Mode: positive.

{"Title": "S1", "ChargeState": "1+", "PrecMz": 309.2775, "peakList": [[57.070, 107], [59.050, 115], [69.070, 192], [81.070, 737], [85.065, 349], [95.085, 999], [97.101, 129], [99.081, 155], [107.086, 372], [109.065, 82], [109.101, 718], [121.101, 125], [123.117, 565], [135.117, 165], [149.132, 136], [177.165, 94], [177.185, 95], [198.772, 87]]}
Fragments: 123.117 C9H15+, 109.101 C8H13+, 95.085 C7H11+, 81.070 C6H9+. Ion C20H37O2+, likely [M+H]+ of C20H36O2; structure open. RT 5.2 min.
Chance of each structure for C20H36O2 [M+H]+: Sclareol, C=CC(C)(O)CCC1C(C)(O)CCC2C(C)(C)CCCC21C 30%; Labd-13-ene-8,15-diol, CC(=CCO)CCC1C(C)(O)CCC2C(C)(C)CCCC21C 8%; not listed 62%

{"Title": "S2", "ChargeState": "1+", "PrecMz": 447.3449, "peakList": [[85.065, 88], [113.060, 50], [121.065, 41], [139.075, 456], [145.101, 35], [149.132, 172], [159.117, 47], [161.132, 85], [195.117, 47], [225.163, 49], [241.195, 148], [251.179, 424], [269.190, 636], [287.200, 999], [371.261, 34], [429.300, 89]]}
Peaks explained: 287.200 C19H27O2+, 139.075 C8H11O2+. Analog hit: Ruscogenin | CC1CCC2(OC1)OC1CC3C4CC=C5CC(O)CC(O)C5(C)C4CCC3(C)C1C2C | [M+H]+ | delta +16.0313 | +CH4. Likely C28H46O4, observed as [M+H]+. The formula is firmer than the structure. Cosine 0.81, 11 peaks. RT 5.3 min.

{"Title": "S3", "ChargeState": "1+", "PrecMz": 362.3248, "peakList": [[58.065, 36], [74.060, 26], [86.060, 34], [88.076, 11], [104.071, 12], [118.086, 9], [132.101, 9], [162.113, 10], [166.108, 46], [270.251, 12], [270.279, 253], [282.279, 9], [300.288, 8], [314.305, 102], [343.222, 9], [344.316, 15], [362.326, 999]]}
Fragment formulas: 314.305 C19H40NO2+, 270.279 C17H36NO+, 166.108 C6H16NO4+, 86.060 C4H8NO+, 74.060 C3H8NO+, 58.065 C3H8N+. Composition C20H44NO4+; not identified further. RT 5.9 min.

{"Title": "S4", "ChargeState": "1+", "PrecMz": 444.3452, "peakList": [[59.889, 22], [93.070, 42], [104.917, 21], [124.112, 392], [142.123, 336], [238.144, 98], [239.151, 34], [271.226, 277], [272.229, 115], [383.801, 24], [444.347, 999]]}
Fragments: 271.226 C16H31O3+, 142.123 C8H16NO+, 124.112 C8H14N+. Tentative composition C28H46NO3+. RT 6.2 min.

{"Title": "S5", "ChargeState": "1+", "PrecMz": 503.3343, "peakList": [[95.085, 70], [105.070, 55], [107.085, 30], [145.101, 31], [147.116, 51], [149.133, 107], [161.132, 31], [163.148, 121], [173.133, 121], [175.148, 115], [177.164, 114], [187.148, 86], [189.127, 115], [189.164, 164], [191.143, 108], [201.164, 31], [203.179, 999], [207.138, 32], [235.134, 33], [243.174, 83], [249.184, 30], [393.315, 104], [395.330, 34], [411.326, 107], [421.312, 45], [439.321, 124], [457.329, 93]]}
Peaks explained: 439.321 C29H43O3+, 203.179 C15H23+, 189.164 C14H21+. Composition C30H47O6+; not identified further. Class: Prenol lipids. RT 6.2 min.

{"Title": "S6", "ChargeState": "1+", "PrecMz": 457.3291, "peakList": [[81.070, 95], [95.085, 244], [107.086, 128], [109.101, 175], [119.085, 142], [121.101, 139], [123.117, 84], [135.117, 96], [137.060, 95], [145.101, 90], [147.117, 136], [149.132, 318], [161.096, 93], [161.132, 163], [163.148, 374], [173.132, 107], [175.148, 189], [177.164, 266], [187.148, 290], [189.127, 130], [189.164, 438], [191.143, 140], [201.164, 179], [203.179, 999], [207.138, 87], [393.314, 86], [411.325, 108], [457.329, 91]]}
Peaks explained: 203.179 C15H23+, 189.164 C14H21+, 163.148 C12H19+, 149.132 C11H17+. Ion C29H45O4+, likely [M+H]+ of C29H44O4; structure open. RT 6.2 min.

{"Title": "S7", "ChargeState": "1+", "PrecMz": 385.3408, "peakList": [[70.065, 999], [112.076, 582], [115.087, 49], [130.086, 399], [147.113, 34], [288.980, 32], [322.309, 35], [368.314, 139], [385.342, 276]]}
Fragments: 130.086 C6H12NO2+, 115.087 C5H11N2O+, 112.076 C6H10NO+, 70.065 C4H8N+. Composition C22H45N2O3+; not identified further. RT 6.3 min.

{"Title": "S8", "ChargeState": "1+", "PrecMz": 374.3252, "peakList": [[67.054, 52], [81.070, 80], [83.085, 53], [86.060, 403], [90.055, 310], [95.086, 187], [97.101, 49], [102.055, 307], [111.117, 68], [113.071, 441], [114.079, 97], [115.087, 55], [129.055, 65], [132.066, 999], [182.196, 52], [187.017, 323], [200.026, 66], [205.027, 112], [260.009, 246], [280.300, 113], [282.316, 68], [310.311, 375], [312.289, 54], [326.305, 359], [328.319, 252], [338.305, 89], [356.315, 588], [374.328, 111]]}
Main product ions: 356.315 C21H42NO3+, 132.066 C5H10NO3+, 86.060 C4H8NO+. Ion C21H44NO4+, likely [M+H]+ of C21H43NO4; structure open. Class: Carboxylic acids and derivatives. RT 6.8 min.
Chance of each structure for C21H43NO4 [M+H]+: CCCCCCCCCCCCCCCC(O)C(CO)NC(C)C(=O)O (in silico) 20%; not listed 80%

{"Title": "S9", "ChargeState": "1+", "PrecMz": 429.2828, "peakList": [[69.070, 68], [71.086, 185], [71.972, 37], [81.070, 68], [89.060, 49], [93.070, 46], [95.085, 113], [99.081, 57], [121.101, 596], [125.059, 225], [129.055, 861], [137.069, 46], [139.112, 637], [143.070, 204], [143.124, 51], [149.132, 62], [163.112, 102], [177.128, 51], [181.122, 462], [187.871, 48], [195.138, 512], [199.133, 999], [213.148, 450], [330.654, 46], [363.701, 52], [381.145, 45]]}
Fragments: 199.133 C11H19O3+, 139.112 C9H15O+, 129.055 C6H9O3+, 121.101 C9H13+. Ion C23H41O7+, likely [M+H]+ of C23H40O7; structure open. RT 6.8 min.

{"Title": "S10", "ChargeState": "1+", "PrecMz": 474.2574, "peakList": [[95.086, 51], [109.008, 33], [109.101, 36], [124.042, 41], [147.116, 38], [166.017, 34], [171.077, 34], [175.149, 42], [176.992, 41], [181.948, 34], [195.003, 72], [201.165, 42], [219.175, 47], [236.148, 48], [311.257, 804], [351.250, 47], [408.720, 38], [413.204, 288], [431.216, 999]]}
Peaks explained: 431.216 C19H37NaO7P+, 311.257 C19H35O3+, 195.003 C3H9NaO6P+. Ion C21H42NNaO7P+, likely [M+Na]+ of C21H42NO7P; structure open. RT 6.8 min.

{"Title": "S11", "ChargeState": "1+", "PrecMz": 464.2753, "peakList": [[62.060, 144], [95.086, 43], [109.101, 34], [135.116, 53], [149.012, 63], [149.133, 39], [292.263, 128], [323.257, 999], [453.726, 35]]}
Main product ions: 323.257 C20H35O3+, 292.263 C19H34NO+, 135.116 C10H15+, 95.086 C7H11+, 62.060 C2H8NO+. Fragments are those of a lysophosphatidylethanolamine. Mass fits LPE 17:2, C22H42NO7P, as [M+H]+. RT 6.8 min.

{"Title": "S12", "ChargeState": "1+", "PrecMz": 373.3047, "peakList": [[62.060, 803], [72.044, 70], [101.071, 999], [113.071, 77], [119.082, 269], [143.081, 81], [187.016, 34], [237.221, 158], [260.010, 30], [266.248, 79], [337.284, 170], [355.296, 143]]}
Fragment formulas: 337.284 C20H37N2O2+, 119.082 C4H11N2O2+, 101.071 C4H9N2O+, 62.060 C2H8NO+. Ion C20H41N2O4+, likely [M+H]+ of C20H40N2O4; structure open. Class: Carboxylic acids and derivatives. RT 6.9 min.
Chance of each structure for C20H40N2O4 [M+H]+: CCCCCCCCCCCCCC(O)CC(=O)NCC(=O)NCCO (in silico) 20%; not listed 80%

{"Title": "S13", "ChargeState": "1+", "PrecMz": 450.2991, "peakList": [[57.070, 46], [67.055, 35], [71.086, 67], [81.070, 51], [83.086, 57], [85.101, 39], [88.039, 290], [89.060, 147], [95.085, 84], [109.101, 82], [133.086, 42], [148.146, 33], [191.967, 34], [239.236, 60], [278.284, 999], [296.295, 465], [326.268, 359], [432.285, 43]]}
Assigned ions: 95.085 C7H11+, 88.039 C3H6NO2+. Best formula C29H39NO3 as [M+H]+; not identified further. RT 7.0 min.

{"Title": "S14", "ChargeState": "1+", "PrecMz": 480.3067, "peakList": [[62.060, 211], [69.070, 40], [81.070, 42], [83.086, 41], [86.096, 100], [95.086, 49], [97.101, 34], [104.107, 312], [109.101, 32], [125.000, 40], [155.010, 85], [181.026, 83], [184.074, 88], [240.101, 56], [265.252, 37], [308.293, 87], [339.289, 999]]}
Main product ions: 339.289 C21H39O3+, 104.107 C5H14NO+. Composition C23H47NO7P+; not identified further. Class: Glycerophospholipids. RT 7.2 min.

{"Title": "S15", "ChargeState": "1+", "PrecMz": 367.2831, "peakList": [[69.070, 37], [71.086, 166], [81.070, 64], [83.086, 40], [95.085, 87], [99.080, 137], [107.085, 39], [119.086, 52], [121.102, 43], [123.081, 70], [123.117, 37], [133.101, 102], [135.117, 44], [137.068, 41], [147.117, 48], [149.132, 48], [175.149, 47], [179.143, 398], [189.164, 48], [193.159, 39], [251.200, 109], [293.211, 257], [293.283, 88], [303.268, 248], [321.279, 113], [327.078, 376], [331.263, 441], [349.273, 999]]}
Main product ions: 349.273 C22H37O3+, 331.263 C22H35O2+, 179.143 C12H19O+. Ion C22H39O4+, likely [M+H]+ of C22H38O4; structure open. RT 7.2 min.

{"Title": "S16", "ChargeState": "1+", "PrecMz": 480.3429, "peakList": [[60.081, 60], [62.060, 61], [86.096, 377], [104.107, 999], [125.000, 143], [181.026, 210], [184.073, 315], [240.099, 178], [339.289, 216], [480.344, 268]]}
Main product ions: 104.107 C5H14NO+, 86.096 C5H12N+. Ion C24H51NO6P+, likely [M+H]+ of C24H50NO6P; structure open. RT 7.2 min.

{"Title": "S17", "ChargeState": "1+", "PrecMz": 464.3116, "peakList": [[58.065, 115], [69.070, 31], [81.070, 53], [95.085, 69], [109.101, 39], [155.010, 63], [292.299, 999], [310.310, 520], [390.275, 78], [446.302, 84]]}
Ion C23H47NO6P+, likely [M+H]+ of C23H46NO6P; structure open. RT 7.3 min.
Chance of each structure for C23H46NO6P [M+H]+: CCCCCC=CCC=CCCCCCCCCNCCOP(=O)(O)OCC(O)CO (in silico) 13%; not listed 87%

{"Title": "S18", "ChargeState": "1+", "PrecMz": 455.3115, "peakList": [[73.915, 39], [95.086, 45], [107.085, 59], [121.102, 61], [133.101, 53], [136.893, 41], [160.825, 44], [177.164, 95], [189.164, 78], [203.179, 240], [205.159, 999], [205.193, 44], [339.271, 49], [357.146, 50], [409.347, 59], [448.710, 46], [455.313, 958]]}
Composition C27H44NaO4+; not identified further. Another ion of the same compound would help confirm this. RT 7.4 min.

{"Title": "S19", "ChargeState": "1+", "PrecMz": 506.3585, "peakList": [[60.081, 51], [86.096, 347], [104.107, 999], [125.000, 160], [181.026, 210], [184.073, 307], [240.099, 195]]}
Fragments: 184.073 C5H15NO4P+, 181.026 C5H10O5P+, 104.107 C5H14NO+, 86.096 C5H12N+. [M+H]+ of LPC O-18:2, C26H52NO6P. RT 7.4 min.

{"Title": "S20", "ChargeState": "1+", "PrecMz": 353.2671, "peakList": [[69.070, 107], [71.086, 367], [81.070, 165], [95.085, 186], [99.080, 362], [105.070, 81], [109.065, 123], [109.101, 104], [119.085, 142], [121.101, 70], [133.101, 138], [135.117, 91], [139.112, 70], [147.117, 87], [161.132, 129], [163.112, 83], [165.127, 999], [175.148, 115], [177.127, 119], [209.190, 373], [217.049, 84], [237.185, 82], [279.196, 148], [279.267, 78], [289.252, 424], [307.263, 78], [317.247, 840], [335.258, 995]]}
Main product ions: 335.258 C21H35O3+, 165.127 C11H17O+. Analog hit: FA 18:2;O | [M+H]+ | delta +56.0262 | +C3H4O. Likely C21H36O4, observed as [M+H]+. The link is tentative. RT 7.4 min.

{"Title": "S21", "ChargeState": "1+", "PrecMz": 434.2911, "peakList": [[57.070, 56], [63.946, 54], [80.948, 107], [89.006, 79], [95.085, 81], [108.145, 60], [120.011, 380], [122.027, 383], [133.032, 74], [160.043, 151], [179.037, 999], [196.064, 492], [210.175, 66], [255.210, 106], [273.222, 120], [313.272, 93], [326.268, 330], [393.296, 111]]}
Fragments: 196.064 C6H14NO4S+, 179.037 C6H11O4S+, 122.027 C3H8NO2S+. Ion C22H44NO5S+, likely [M+H]+ of C22H43NO5S; structure open. RT 7.6 min.
Chance of each structure for C22H43NO5S [M+H]+: CCCCCCCCCCCCCCCC(=O)NC(CSCC(O)CO)C(=O)O 50%; CCCCCCCCCCCCCCCC(=O)NC(CSC(CO)CO)C(=O)O 9%; not listed 41%

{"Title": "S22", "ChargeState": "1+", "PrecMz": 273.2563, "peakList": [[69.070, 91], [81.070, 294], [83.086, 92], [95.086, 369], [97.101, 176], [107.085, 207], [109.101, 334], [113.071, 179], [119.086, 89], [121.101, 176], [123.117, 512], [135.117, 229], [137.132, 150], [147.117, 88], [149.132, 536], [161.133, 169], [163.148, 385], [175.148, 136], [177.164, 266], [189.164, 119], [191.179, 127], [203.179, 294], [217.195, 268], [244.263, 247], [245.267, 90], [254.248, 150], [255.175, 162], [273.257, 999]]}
Assigned ions: 163.148 C12H19+, 149.132 C11H17+, 123.117 C9H15+. Composition C20H33+; not identified further. RT 7.7 min.

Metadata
Organism or sample type: Pan troglodytes
Mass spectrometer: Q Exactive
Study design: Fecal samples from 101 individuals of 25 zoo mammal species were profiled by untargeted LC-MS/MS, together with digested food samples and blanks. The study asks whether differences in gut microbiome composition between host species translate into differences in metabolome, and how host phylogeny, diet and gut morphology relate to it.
Method: LC-MS/MS, Q Exactive, DDA
Extract: 50% methanol
Material: feces
Data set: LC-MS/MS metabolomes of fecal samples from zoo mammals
